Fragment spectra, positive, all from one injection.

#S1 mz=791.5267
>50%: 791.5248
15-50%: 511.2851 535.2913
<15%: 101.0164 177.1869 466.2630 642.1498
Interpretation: Unassigned. It comes off at 7.1 min.

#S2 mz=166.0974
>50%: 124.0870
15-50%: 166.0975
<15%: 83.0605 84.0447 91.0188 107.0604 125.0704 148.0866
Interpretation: Ion C8H12N3O+, likely [M+H]+ of C8H11N3O; structure open. Class: Organonitrogen compounds. It comes off at 7.2 min.
Annotated peaks: m/z 166.0975 C8H12N3O+ (precursor) | m/z 125.0704 C6H9N2O+ | m/z 124.0870 C6H10N3+ | m/z 107.0604 C6H7N2+ | m/z 83.0605 C4H7N2+
Possible structures for C8H11N3O [M+H]+ (probability): N-(4,6-dimethylpyrimidin-2-yl)acetamide, CC(=O)Nc1nc(C)cc(C)n1: 5% | N-(2,5-dimethylpyrimidin-4-yl)acetamide, CC(=O)Nc1nc(C)ncc1C (in silico): 5% | not listed: 90%

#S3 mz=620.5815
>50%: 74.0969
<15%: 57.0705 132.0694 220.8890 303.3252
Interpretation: Not annotated. It comes off at 7.2 min.

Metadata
Acquired on: Q Exactive HF
Run type: medium control
Study: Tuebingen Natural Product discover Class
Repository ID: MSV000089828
